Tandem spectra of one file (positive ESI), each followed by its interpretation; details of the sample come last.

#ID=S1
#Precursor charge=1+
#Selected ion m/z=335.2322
85.065: 2.5
86.096: 100.0 [C5H12N+]
87.100: 6.8
103.054: 2.3
105.070: 16.4 [C8H9+]
107.049: 2.2
120.081: 3.9
121.065: 56.6 [C8H9O+]
122.067: 4.2
138.091: 29.2 [C8H12NO+]
139.093: 2.8
170.154: 28.5 [C10H20NO+]
171.157: 2.8
186.113: 2.5
198.149: 27.2 [C11H20NO2+]
199.151: 3.0
251.175: 8.4 [C14H23N2O2+]
335.232: 11.4 [C19H31N2O3+ precursor]
Interpretation: Likely formula C19H30N2O3 ([M+H]+, ion C19H31N2O3+). (p = 0.96). It comes off at 7.9 min.

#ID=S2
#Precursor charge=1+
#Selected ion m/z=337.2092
86.096: 56.2 [C5H12N+]
87.100: 6.1
103.054: 3.0 [C8H7+]
105.070: 27.6 [C8H9+]
107.048: 2.9 [C7H7O+]
121.065: 47.3 [C8H9O+]
122.069: 6.9
138.091: 30.7 [C8H12NO+]
139.094: 4.0
140.068: 3.8 [C5H11NNaO2+]
170.154: 16.8 [C10H20NO+]
198.148: 15.8 [C11H20NO2+]
199.151: 3.8
204.101: 13.8
238.140: 9.4 [C11H21NNaO3+]
337.209: 100.0 [C16H30N2NaO4+ precursor]
Interpretation: Likely formula C16H30N2O4 ([M+Na]+, ion C16H30N2NaO4+). This ion alone may not settle the call. (p = 0.93). It comes off at 8.1 min.

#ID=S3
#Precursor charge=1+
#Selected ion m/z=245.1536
79.054: 12.1 [C6H7+]
86.096: 8.2
91.054: 6.3 [C7H7+]
103.054: 15.7 [C8H7+]
105.070: 100.0 [C8H9+]
106.073: 11.1
128.062: 12.6 [C10H8+•]
129.069: 5.7 [C10H9+]
131.085: 13.7 [C10H11+]
139.122: 6.9
143.085: 75.0 [C11H11+]
144.088: 11.1
145.101: 8.3 [C11H13+]
209.132: 9.7 [C16H17+]
227.144: 20.0 [C16H19O+]
228.147: 5.1
243.185: 97.9
245.154: 38.6 [C16H21O2+ precursor]
Interpretation: Composition C16H21O2+; not identified further. (p = 0.93). It comes off at 7.4 min.

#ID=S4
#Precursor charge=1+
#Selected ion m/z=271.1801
70.065: 4.3 [C4H8N+]
86.097: 6.1 [C5H12N+]
96.081: 2.1 [C6H10N+]
105.070: 2.9 [C8H9+]
110.097: 1.2
112.086: 2.0
143.074: 1.6
152.143: 6.0 [C10H18N+]
156.175: 9.6
187.086: 2.1 [C11H11N2O+]
199.087: 2.2 [C12H11N2O+]
227.118: 2.4 [C14H15N2O+]
228.125: 23.1 [C14H16N2O+•]
229.131: 4.6
234.189: 1.4
253.165: 4.0
269.204: 2.7
271.180: 100.0 [C17H23N2O+ precursor]
Interpretation: Composition C17H23N2O+; not identified further. (p = 0.91). It comes off at 7.7 min.

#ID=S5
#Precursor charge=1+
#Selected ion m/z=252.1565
105.070: 7.9 [C8H9+]
182.049: 5.3
252.156: 100.0 [C12H23NNaO3+ precursor]
Interpretation: Likely formula C12H23NO3 ([M+Na]+, ion C12H23NNaO3+). Class: Carboxylic acids and derivatives. This ion alone may not settle the call. (p = 0.93). It comes off at 8.3 min.

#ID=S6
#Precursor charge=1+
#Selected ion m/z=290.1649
84.080: 10.2 [C5H10N+]
105.070: 42.8 [C8H9+]
124.111: 13.0 [C8H14N+]
129.069: 6.5 [C10H9+]
130.065: 100.0 [C9H8N+]
131.069: 8.6
134.095: 5.2 [C9H12N+]
144.080: 93.7 [C10H10N+]
145.079: 20.6
156.081: 23.9 [C11H10N+]
161.107: 15.7 [C10H13N2+]
173.107: 7.6 [C11H13N2+]
273.138: 46.9 [C19H17N2+]
274.141: 9.0
288.148: 20.3
Interpretation: Likely formula C19H19N3 ([M+H]+, ion C19H20N3+). Class: Indoles and derivatives. (p = 0.95). It comes off at 7.6 min.

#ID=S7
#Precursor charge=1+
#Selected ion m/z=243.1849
77.038: 2.5
79.054: 6.5 [C6H7+]
91.054: 2.4
96.067: 3.9
103.054: 8.3 [C8H7+]
105.070: 79.9 [C8H9+]
106.073: 6.7
128.062: 4.5
131.084: 3.2
139.122: 7.8 [C8H15N2+]
143.086: 24.9 [C11H11+]
145.101: 2.8
209.132: 3.6
227.143: 6.8
243.185: 100.0 [C16H23N2+ precursor]
Interpretation: Likely formula C16H23N2 ([M]+, ion C16H23N2+). (p = 0.77). It comes off at 7.5 min.
Ranked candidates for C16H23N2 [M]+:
- 16% CCCCCn1cc[n+](CCc2ccccc2)c1 (in silico)
- 84% other

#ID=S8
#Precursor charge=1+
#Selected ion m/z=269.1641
103.055: 10.0 [C8H7+]
105.070: 55.0 [C8H9+]
120.080: 100.0 [C8H10N+]
121.064: 4.7 [C8H9O+]
121.083: 7.2
122.096: 19.6 [C8H12N+]
165.139: 6.1 [C10H17N2+]
269.165: 22.5 [C17H21N2O+ precursor]
Interpretation: Likely formula C17H20N2O ([M+H]+, ion C17H21N2O+). (p = 0.98). It comes off at 7.1 min.
Ranked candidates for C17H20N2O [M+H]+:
- 14% 2-amino-3-phenyl-N-(2-phenylethyl)propanamide, NC(Cc1ccccc1)C(=O)NCCc1ccccc1 (in silico)
- 86% other

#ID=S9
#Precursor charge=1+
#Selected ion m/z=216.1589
72.081: 3.4
85.065: 11.0 [C5H9O+]
86.096: 100.0 [C5H12N+]
87.099: 5.7
132.102: 83.8 [C6H14NO2+]
133.105: 5.3
146.117: 3.8
156.139: 4.9 [C9H18NO+]
168.138: 2.1
170.154: 10.2 [C10H20NO+]
198.148: 2.1
216.160: 6.1 [C11H22NO3+ precursor]
Interpretation: Composition C11H22NO3+; not identified further. Class: Carboxylic acids and derivatives. (p = 1.00). It comes off at 7.1 min.

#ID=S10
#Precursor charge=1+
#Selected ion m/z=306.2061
105.070: 100.0 [C8H9+]
106.073: 7.9
146.097: 2.1
192.102: 71.4 [C11H14NO2+]
193.105: 7.7
260.200: 2.2
306.206: 25.6 [C18H28NO3+ precursor]
Interpretation: Likely formula C18H27NO3 ([M+H]+, ion C18H28NO3+). Class: Carboxylic acids and derivatives. (p = 0.87). It comes off at 8.1 min.

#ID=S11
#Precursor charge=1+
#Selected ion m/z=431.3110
85.065: 2.5
86.096: 35.0 [C5H12N+]
132.102: 39.5 [C6H14NO2+]
133.106: 2.4
170.154: 7.7 [C10H20NO+]
198.149: 7.1 [C11H20NO2+]
216.159: 100.0 [C11H22NO3+]
217.162: 11.8
240.171: 2.3
Interpretation: Composition C22H43N2O6+; not identified further. Class: Carboxylic acids and derivatives. (p = 0.99). It comes off at 7.1 min.

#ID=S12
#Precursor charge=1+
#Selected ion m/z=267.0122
105.070: 7.5 [C8H9+]
138.127: 2.6
143.073: 100.0 [C10H9N+•]
144.076: 8.6
219.186: 3.3
221.991: 42.1 [C10H9BrN+]
222.995: 6.5
223.989: 30.7
265.170: 7.9
265.190: 12.6
267.012: 3.4 [C11H12BrN2O+ precursor]
Interpretation: Likely formula C11H11BrN2O ([M+H]+, ion C11H12BrN2O+). Class: Indoles and derivatives. (p = 0.96). It comes off at 8.2 min.

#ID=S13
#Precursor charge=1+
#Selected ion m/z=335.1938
84.046: 5.5
86.096: 73.5 [C5H12N+]
105.070: 31.4 [C8H9+]
121.065: 43.1 [C8H9O+]
122.096: 6.6 [C8H12N+]
138.091: 28.8 [C8H12NO+]
170.154: 28.1 [C10H20NO+]
198.148: 28.1 [C11H20NO2+]
231.185: 5.7 [C15H23N2+]
251.173: 6.1 [C12H24N2NaO2+]
335.193: 100.0 [C16H28N2NaO4+ precursor]
Interpretation: Likely formula C16H28N2O4 ([M+Na]+, ion C16H28N2NaO4+). Class: Carboxylic acids and derivatives. This ion alone may not settle the call. (p = 0.92). It comes off at 7.7 min.

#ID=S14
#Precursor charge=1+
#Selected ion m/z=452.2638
74.024: 3.5
84.081: 16.6 [C5H10N+]
88.039: 20.8 [C3H6NO2+]
121.101: 6.3 [C9H13+]
130.086: 93.2 [C6H12NO2+]
131.089: 5.1
139.112: 10.7 [C9H15O+]
151.076: 2.9
154.063: 3.8
169.086: 5.0 [C9H13O3+]
182.058: 3.2
197.081: 100.0 [C10H13O4+]
198.084: 8.2
323.186: 2.7
452.265: 21.6 [C24H38NO7+ precursor]
Interpretation: The ion is best explained as C24H38NO7+. It comes off at 8.1 min.

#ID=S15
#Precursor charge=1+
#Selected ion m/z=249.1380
77.038: 3.6
79.054: 9.6 [C6H7+]
103.054: 8.5 [C8H7+]
105.070: 100.0 [C8H9+]
106.073: 9.2
118.065: 7.3 [C8H8N+]
130.065: 3.4
145.076: 2.8
151.087: 2.2
157.075: 2.9
158.083: 5.8
175.123: 2.7
176.107: 4.7
191.154: 6.4
233.200: 3.5
234.184: 2.3
249.138: 92.5 [C17H17N2+ precursor]
Interpretation: Composition C17H17N2+; not identified further. (p = 1.00). It comes off at 7.4 min.

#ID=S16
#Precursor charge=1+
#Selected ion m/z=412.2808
70.065: 18.1 [C4H8N+]
72.080: 29.5 [C4H10N+]
86.097: 100.0 [C5H12N+]
105.070: 8.0 [C8H9+]
116.071: 71.4 [C5H10NO2+]
120.081: 5.8 [C8H10N+]
121.064: 4.9 [C8H9O+]
156.138: 9.5 [C9H18NO+]
170.153: 15.4
184.132: 8.3 [C10H18NO2+]
198.148: 28.3 [C11H20NO2+]
215.138: 52.4 [C10H19N2O3+]
216.141: 5.5
229.154: 22.6 [C11H21N2O3+]
297.216: 32.4 [C16H29N2O3+]
Interpretation: Likely formula C21H37N3O5 ([M+H]+, ion C21H38N3O5+). Class: Carboxylic acids and derivatives. (p = 0.99). It comes off at 8.2 min.

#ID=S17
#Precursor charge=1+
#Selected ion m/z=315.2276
70.065: 3.6
72.081: 10.4 [C4H10N+]
86.096: 100.0 [C5H12N+]
87.100: 5.1
105.070: 27.6 [C8H9+]
118.086: 4.2 [C5H12NO2+]
121.065: 4.2 [C8H9O+]
130.086: 27.1 [C6H12NO2+]
131.088: 2.5
156.138: 11.2 [C9H18NO+]
170.154: 29.7 [C10H20NO+]
171.156: 2.9
184.133: 12.1 [C10H18NO2+]
197.164: 2.4
198.149: 36.8 [C11H20NO2+]
199.152: 4.1
229.156: 2.6
313.193: 3.9
Interpretation: Likely formula C16H30N2O4 ([M+H]+, ion C16H31N2O4+). (p = 0.97). It comes off at 7.9 min.

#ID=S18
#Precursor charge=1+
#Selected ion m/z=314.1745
70.065: 8.7 [C4H8N+]
72.081: 2.8
77.039: 2.1
79.054: 4.5 [C6H7+]
86.096: 46.4 [C5H12N+]
103.054: 5.6 [C8H7+]
105.070: 100.0 [C8H9+]
106.073: 9.3
116.070: 16.2 [C5H10NO2+]
130.086: 41.3 [C6H12NO2+]
131.089: 2.7
156.138: 7.3 [C9H18NO+]
170.153: 14.5
184.133: 7.2 [C10H18NO2+]
198.148: 20.0 [C11H20NO2+]
210.110: 3.4
314.174: 76.6 [C19H24NO3+ precursor]
Interpretation: Composition C19H24NO3+; not identified further. (p = 0.99). It comes off at 7.8 min.

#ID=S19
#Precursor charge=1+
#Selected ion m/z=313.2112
70.065: 30.4 [C4H8N+]
72.081: 5.8 [C4H10N+]
86.096: 90.1 [C5H12N+]
87.100: 6.4
103.054: 7.6 [C8H7+]
105.070: 94.5 [C8H9+]
106.073: 5.2
116.070: 77.9 [C5H10NO2+]
117.072: 5.1
130.086: 100.0 [C6H12NO2+]
131.089: 7.0
132.043: 5.5
156.138: 19.0 [C9H18NO+]
165.139: 6.4 [C10H17N2+]
170.153: 26.7 [C10H20NO+]
181.171: 4.8
184.132: 15.2 [C10H18NO2+]
198.149: 43.7 [C11H20NO2+]
Interpretation: Likely formula C16H28N2O4 ([M+H]+, ion C16H29N2O4+). Class: Carboxylic acids and derivatives. (p = 0.99). It comes off at 7.7 min.

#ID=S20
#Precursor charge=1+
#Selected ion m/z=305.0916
105.070: 33.8
192.102: 15.3
204.080: 4.6 [C15H10N+]
231.092: 7.6 [C16H11N2+]
258.077: 2.3
259.086: 29.2 [C17H11N2O+]
260.089: 3.9
287.081: 100.0 [C18H11N2O2+]
288.084: 18.5
303.183: 3.8
303.205: 4.1
305.092: 9.8 [C18H13N2O3+ precursor]
Interpretation: Likely formula C18H12N2O3 ([M+H]+, ion C18H13N2O3+). (p = 0.86). It comes off at 7.7 min.

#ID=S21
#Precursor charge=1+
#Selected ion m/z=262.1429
86.096: 8.7 [C5H12N+]
91.054: 11.4 [C7H7+]
93.070: 9.8 [C7H9+]
99.080: 5.9 [C6H11O+]
103.054: 12.5 [C8H7+]
105.070: 18.5 [C8H9+]
107.049: 4.8 [C7H7O+]
120.080: 8.6 [C8H10N+]
121.064: 100.0 [C8H9O+]
122.068: 7.8
122.096: 6.2 [C8H12N+]
142.160: 14.4
143.162: 8.9
159.092: 8.4
160.076: 8.6 [C10H10NO+]
262.143: 49.5 [C15H20NO3+ precursor]
Interpretation: Composition C15H20NO3+; not identified further. Class: Phenols. (p = 0.94). It comes off at 7.2 min.

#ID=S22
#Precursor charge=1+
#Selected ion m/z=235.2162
82.065: 1.2 [C5H8N+]
96.081: 1.3 [C6H10N+]
108.081: 2.2 [C7H10N+]
136.099: 1.1
149.107: 12.3 [C9H13N2+]
150.112: 1.7
151.124: 1.6 [C9H15N2+]
152.143: 5.5 [C10H18N+]
163.123: 11.0 [C10H15N2+]
164.128: 1.7
177.139: 1.2 [C11H17N2+]
179.154: 4.8 [C11H19N2+]
191.154: 2.3 [C12H19N2+]
192.162: 16.1 [C12H20N2+•]
193.166: 2.3
205.169: 6.5 [C13H21N2+]
206.177: 7.2 [C13H22N2+•]
235.217: 100.0 [C15H27N2+ precursor]
Interpretation: Likely formula C15H26N2 ([M+H]+, ion C15H27N2+). (p = 0.98). It comes off at 7.7 min.

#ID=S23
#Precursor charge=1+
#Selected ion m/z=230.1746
77.039: 2.0
79.054: 3.9
85.065: 12.4 [C5H9O+]
86.096: 98.6 [C5H12N+]
87.100: 4.8
103.054: 3.5
105.070: 40.0 [C8H9+]
134.097: 2.6
146.084: 6.1
146.117: 100.0 [C7H16NO2+]
147.121: 8.4
170.154: 21.1 [C10H20NO+]
171.157: 2.7
198.148: 8.0 [C11H20NO2+]
230.175: 7.3 [C12H24NO3+ precursor]
Interpretation: Likely formula C12H23NO3 ([M+H]+, ion C12H24NO3+). Class: Carboxylic acids and derivatives. (p = 0.98). It comes off at 8.2 min.
Ranked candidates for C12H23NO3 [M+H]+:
- 10% methyl 4-methyl-2-(pentanoylamino)pentanoate, CCCCC(=O)NC(CC(C)C)C(=O)OC
- 90% other

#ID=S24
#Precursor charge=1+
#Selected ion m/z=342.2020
72.081: 23.9 [C4H10N+]
86.097: 6.9 [C5H12N+]
98.060: 8.7 [C5H8NO+]
105.070: 11.6 [C8H9+]
115.050: 13.1 [C4H7N2O2+]
143.081: 20.5 [C6H11N2O2+]
144.081: 4.9 [C10H10N+]
157.098: 8.7 [C7H13N2O2+]
169.133: 14.7 [C9H17N2O+]
183.113: 12.2 [C9H15N2O2+]
197.128: 100.0 [C10H17N2O2+]
198.130: 11.5
223.990: 5.7
225.123: 21.4 [C11H17N2O3+]
225.159: 9.7 [C12H21N2O2+]
236.201: 4.5 [C15H26NO+]
296.195: 10.8 [C15H26N3O3+]
342.203: 23.2 [C16H28N3O5+ precursor]
Interpretation: Likely formula C16H27N3O5 ([M+H]+, ion C16H28N3O5+). (p = 0.81). It comes off at 8.2 min.

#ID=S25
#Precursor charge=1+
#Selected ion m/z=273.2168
76.039: 7.0 [C2H6NO2+]
83.085: 8.6 [C6H11+]
97.101: 4.9 [C7H13+]
105.070: 11.1 [C8H9+]
118.050: 3.6
156.174: 100.0 [C10H22N+]
157.178: 8.4
198.185: 3.8
271.180: 2.1
273.216: 27.7 [C14H29N2O3+ precursor]
Interpretation: Likely formula C14H28N2O3 ([M+H]+, ion C14H29N2O3+). Class: Carboxylic acids and derivatives. (p = 0.99). It comes off at 8.1 min.
Ranked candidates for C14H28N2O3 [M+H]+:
- 21% CCCCCCCCCC(N)CC(=O)NCC(=O)O (in silico)
- 79% other

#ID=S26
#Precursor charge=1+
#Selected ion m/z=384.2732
70.065: 9.4 [C4H8N+]
84.080: 20.2 [C5H10N+]
86.096: 30.1 [C5H12N+]
88.039: 20.3 [C3H6NO2+]
105.070: 17.7 [C8H9+]
120.082: 6.8
121.101: 8.9 [C9H13+]
130.086: 100.0 [C6H12NO2+]
157.097: 11.2
161.132: 12.2 [C12H17+]
179.144: 10.3 [C12H19O+]
187.107: 11.9
197.153: 7.7 [C12H21O2+]
209.092: 9.7
211.144: 30.7
239.135: 9.1
366.265: 24.6 [C21H36NO4+]
384.273: 24.5 [C21H38NO5+ precursor]
Interpretation: Composition C21H38NO5+; not identified further. Class: Carboxylic acids and derivatives. (p = 0.99). It comes off at 7.0 min.

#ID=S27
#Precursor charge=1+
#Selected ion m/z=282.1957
105.070: 24.6 [C8H9+]
120.080: 3.2 [C8H10N+]
135.092: 5.6 [C8H11N2+]
144.080: 3.8 [C10H10N+]
149.108: 4.0 [C9H13N2+]
151.123: 18.7 [C9H15N2+]
161.106: 3.2
163.121: 7.7
190.133: 4.2 [C11H16N3+]
191.154: 7.6 [C12H19N2+]
219.186: 6.9
253.170: 12.1 [C17H21N2+]
280.179: 3.6
282.196: 100.0 [C18H24N3+ precursor]
Interpretation: Likely formula C18H23N3 ([M+H]+, ion C18H24N3+). (p = 0.97). It comes off at 7.8 min.

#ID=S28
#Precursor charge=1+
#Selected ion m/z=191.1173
80.049: 2.9
91.054: 2.7
94.065: 2.8
105.070: 4.7 [C8H9+]
107.060: 3.2
108.080: 3.6 [C7H10N+]
118.065: 5.0 [C8H8N+]
135.091: 10.3 [C8H11N2+]
163.086: 83.2 [C9H11N2O+]
164.090: 8.1
191.118: 100.0 [C11H15N2O+ precursor]
Interpretation: Likely formula C11H14N2O ([M+H]+, ion C11H15N2O+). (p = 0.87). It comes off at 7.2 min.

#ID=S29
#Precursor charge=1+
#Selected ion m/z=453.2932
70.065: 2.8
84.080: 3.9
86.096: 5.0 [C5H12N+]
88.039: 3.8
105.069: 3.2
120.081: 3.0
130.086: 20.9 [C6H12NO2+]
139.112: 3.1
197.080: 22.6 [C10H13O4+]
238.141: 100.0 [C11H21NNaO3+]
239.143: 11.2
Interpretation: Composition C22H42N2NaO6+; not identified further. This ion alone may not settle the call. (p = 0.97). It comes off at 7.4 min.

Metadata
Sample origin: Pseudoalteromonas
Mass spectrometer: impact II
Extract: fresh (wet) material
Material: bacterial culture from coral isolate
Repository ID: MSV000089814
